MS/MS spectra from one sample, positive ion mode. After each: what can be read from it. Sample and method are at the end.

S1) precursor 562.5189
124.0886 22
264.2683 100 C18H34N+
265.2656 22
282.2795 93 C18H36NO+
310.3115 42
526.4956 20 C36H64NO+
544.5076 75 C36H66NO2+
545.5116 49 C36H67NO2+•
559.3819 65
560.3884 47
-> Head-group and chain ions give ceramide: Cer 18:1;O2/18:2, C36H67NO3, [M+H]+. Eluted at 9.5 min.

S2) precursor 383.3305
83.0854 5 C6H11+
95.0860 6 C7H11+
121.0641 100 C8H9O+
122.0676 6
135.0793 7 C9H11O+
147.0800 12 C10H11O+
161.0955 10 C11H13O+
249.2541 6
257.1912 6
383.3311 38 C27H43O+ precursor
-> Ion formula C27H43O+; adduct and structure open. Confidence 0.93. Eluted at 9.0 min.

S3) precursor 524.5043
165.0906 11 C10H13O2+
250.2560 11
264.2690 100 C18H34N+
265.2738 38
282.2786 16 C18H36NO+
506.4935 100 C33H64NO2+
507.4962 31
508.4981 9
522.4331 12
522.6114 13
-> Head-group and chain ions give ceramide: Cer 18:1;O2/15:0, C33H65NO3, [M+H]+. Eluted at 9.5 min.

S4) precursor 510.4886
236.2388 96
237.2378 20
264.2670 67 C18H34N+
265.2745 33
282.2783 17 C18H36NO+
468.4288 31
474.4614 18
492.4760 100 C32H62NO2+
493.4839 32
508.4156 27
-> ceramide; Cer 18:1;O2/14:0; C32H63NO3; [M+H]+. Eluted at 9.3 min.

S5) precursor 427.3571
123.1175 3
149.0956 6 C10H13O+
163.1095 7
164.0830 5
165.0900 100 C10H13O2+
166.0936 7
177.0893 6 C11H13O2+
191.1064 6 C12H15O2+
205.1211 11 C13H17O2+
427.3561 39 C29H47O2+ precursor
-> Ion formula C29H47O2+; adduct and structure open. Confidence 0.94. Eluted at 9.3 min.
Possible structures for C29H46O2 [M+H]+ (probability): CC(C)=CCCC(C)=CCCC(C)CCCC1(C)CCc2c(C)c(O)c(C)c(C)c2O1: 29%; not listed: 71%

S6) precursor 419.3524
125.0592 5 C7H9O2+
141.0549 4 C7H9O3+
153.0537 83 C8H9O3+
154.0572 5
155.0598 3
419.3523 100 C27H47O3+ precursor
-> Likely formula C27H46O3 ([M+H]+, ion C27H47O3+). Confidence 0.91. Eluted at 9.0 min.
Possible structures for C27H46O3 [M+H]+ (probability): CCCCCCCCCCCCCCCCCCCCC1=CC(=O)C=C(OC)C1=O (in silico): 8%; COc1c(O)cc(O)cc1CCC(C)CCCC(C)CCCC(C)CCC=C(C)C: 4%; not listed: 88%

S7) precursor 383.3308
95.0844 5 C7H11+
111.1182 4
121.0641 100 C8H9O+
122.0669 7
135.0800 4 C9H11O+
147.0793 11 C10H11O+
161.0945 10 C11H13O+
193.1944 5 C14H25+
261.2567 6 C19H33+
383.3315 30 C27H43O+ precursor
-> Ion formula C27H43O+; adduct and structure open. Confidence 0.93. Eluted at 9.0 min.

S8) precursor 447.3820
135.0792 34 C9H11O+
139.0753 11 C8H11O2+
163.0746 13 C10H11O2+
165.0906 71 C10H13O2+
205.1245 11
429.3732 35 C29H49O2+
430.3800 13 C29H50O2+•
445.2434 22
445.3680 11
447.3840 100 C29H51O3+ precursor
-> Ion formula C29H51O3+; adduct and structure open. Confidence 1.00. Eluted at 9.5 min.

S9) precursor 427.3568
111.1158 4
149.0949 7 C10H13O+
163.1103 9 C11H15O+
165.0902 100 C10H13O2+
166.0937 8
177.0905 9 C11H13O2+
191.1057 8 C12H15O2+
205.1210 13 C13H17O2+
219.1376 4 C14H19O2+
427.3568 38 C29H47O2+ precursor
-> Ion formula C29H47O2+; adduct and structure open. Confidence 0.94. Eluted at 9.3 min.
Possible structures for C29H46O2 [M+H]+ (probability): CC(C)=CCCC(C)=CCCC(C)CCCC1(C)CCc2c(C)c(O)c(C)c(C)c2O1: 29%; not listed: 71%

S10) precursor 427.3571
149.0964 4 C10H13O+
163.1129 13
164.0822 5
165.0900 100 C10H13O2+
166.0939 7
177.0905 9 C11H13O2+
191.1066 7 C12H15O2+
205.1221 15 C13H17O2+
219.1358 4 C14H19O2+
427.3579 35 C29H47O2+ precursor
-> Ion formula C29H47O2+; adduct and structure open. Confidence 0.94. Eluted at 9.3 min.
Possible structures for C29H46O2 [M+H]+ (probability): CC(C)=CCCC(C)=CCCC(C)CCCC1(C)CCc2c(C)c(O)c(C)c(C)c2O1: 29%; not listed: 71%

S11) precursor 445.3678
83.0848 27 C6H11+
139.0739 83 C8H11O2+
165.0912 30 C10H13O2+
193.0864 26
289.2910 27
290.2952 18
307.3023 31
417.3725 24 C28H49O2+
443.3316 19
445.3663 100 C29H49O3+ precursor
-> Ion formula C29H49O3+; adduct and structure open. Confidence 0.96. Eluted at 9.0 min.

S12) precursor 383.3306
97.1006 5 C7H13+
121.0642 100 C8H9O+
122.0672 6
123.1164 5 C9H15+
135.0797 7 C9H11O+
147.0792 11 C10H11O+
161.0955 8 C11H13O+
175.1107 6 C12H15O+
257.1902 6 C18H25O+
383.3310 42 C27H43O+ precursor
-> Ion formula C27H43O+; adduct and structure open. Confidence 0.93. Eluted at 9.0 min.

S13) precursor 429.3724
149.0952 4 C10H13O+
163.1111 5 C11H15O+
165.0902 39 C10H13O2+
166.0941 4
177.0912 6 C11H13O2+
191.1057 6 C12H15O2+
205.1218 5 C13H17O2+
219.1372 4 C14H19O2+
427.3562 9
429.3723 100 C29H49O2+ precursor
-> Best ion formula, uncertain: C29H49O2+. Confidence 0.54. Eluted at 9.1 min.

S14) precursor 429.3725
149.0958 7 C10H13O+
163.1110 7 C11H15O+
165.0903 46 C10H13O2+
166.0939 3
177.0906 9 C11H13O2+
191.1071 8
205.1223 9 C13H17O2+
219.1358 3 C14H19O2+
427.3551 22
429.3720 100 C29H49O2+ precursor
-> Ion formula C29H49O2+; adduct and structure open. Confidence 0.96. Eluted at 9.1 min.

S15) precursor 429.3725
149.0961 3 C10H13O+
163.1117 8 C11H15O+
165.0902 43 C10H13O2+
166.0936 4
177.0892 6 C11H13O2+
191.1055 6 C12H15O2+
205.1215 7 C13H17O2+
219.1384 3
427.3557 12
429.3719 100 C29H49O2+ precursor
-> Ion formula C29H49O2+; adduct and structure open. Confidence 0.99. Eluted at 9.1 min.

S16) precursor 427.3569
149.0954 5 C10H13O+
163.1118 10 C11H15O+
164.0818 5
165.0902 100 C10H13O2+
166.0928 7
177.0903 10 C11H13O2+
191.1050 8 C12H15O2+
205.1203 10 C13H17O2+
219.1359 5 C14H19O2+
427.3554 41 C29H47O2+ precursor
-> Ion formula C29H47O2+; adduct and structure open. Class: Prenol lipids. Confidence 0.94. Eluted at 9.3 min.
Possible structures for C29H46O2 [M+H]+ (probability): CC(C)=CCCC(C)=CCCC(C)CCCC1(C)CCc2c(C)c(O)c(C)c(C)c2O1: 29%; not listed: 71%

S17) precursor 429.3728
149.0943 4
163.1117 8 C11H15O+
165.0900 71 C10H13O2+
166.0935 7
177.0909 8 C11H13O2+
191.1059 6 C12H15O2+
205.1209 6 C13H17O2+
219.1370 4 C14H19O2+
427.3566 15
429.3721 100 C29H49O2+ precursor
-> Ion formula C29H49O2+; adduct and structure open. Confidence 0.98. Eluted at 9.3 min.
Possible structures for C29H48O2 [M+H]+ (probability): Cc1c(C)c2c(c(C)c1O)CCC(C)(C=CCC(C)CCCC(C)CCCC(C)C)O2: 26%; not listed: 74%

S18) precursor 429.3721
149.0956 4 C10H13O+
163.1100 6
165.0904 42 C10H13O2+
166.0938 4
177.0902 6 C11H13O2+
191.1064 6 C12H15O2+
205.1214 9 C13H17O2+
219.1374 4 C14H19O2+
427.3557 8
429.3719 100 C29H49O2+ precursor
-> Ion formula C29H49O2+; adduct and structure open. Confidence 0.99. Eluted at 9.1 min.

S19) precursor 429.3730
149.0960 4 C10H13O+
163.1106 10 C11H15O+
165.0902 44 C10H13O2+
166.0930 5
177.0905 8 C11H13O2+
191.1048 5 C12H15O2+
205.1217 7 C13H17O2+
219.1386 5
427.3564 8
429.3719 100 C29H49O2+ precursor
-> Ion formula C29H49O2+; adduct and structure open. Confidence 0.99. Eluted at 9.1 min.

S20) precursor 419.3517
125.0600 5 C7H9O2+
141.0536 4 C7H9O3+
153.0542 86 C8H9O3+
154.0567 7
419.3527 100 C27H47O3+ precursor
-> Likely formula C27H46O3 ([M+H]+, ion C27H47O3+). Confidence 0.91. Eluted at 9.0 min.
Possible structures for C27H46O3 [M+H]+ (probability): CCCCCCCCCCCCCCCCCCCCC1=CC(=O)C=C(OC)C1=O (in silico): 8%; COc1c(O)cc(O)cc1CCC(C)CCCC(C)CCCC(C)CCC=C(C)C: 4%; not listed: 88%

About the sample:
Organism or sample type: Homo sapiens
Mass spectrometer: maXis impact HD
Study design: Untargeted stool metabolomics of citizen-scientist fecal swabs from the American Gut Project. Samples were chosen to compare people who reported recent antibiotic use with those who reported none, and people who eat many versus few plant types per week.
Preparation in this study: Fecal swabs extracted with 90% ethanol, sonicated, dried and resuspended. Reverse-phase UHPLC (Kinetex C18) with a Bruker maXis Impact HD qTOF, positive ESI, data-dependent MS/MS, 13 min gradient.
Material: stool (fecal swab)
Extract: 90% ethanol-water
Method: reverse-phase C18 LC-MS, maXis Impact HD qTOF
Dataset: American Gut Phase 1 - Metabolomics
MassIVE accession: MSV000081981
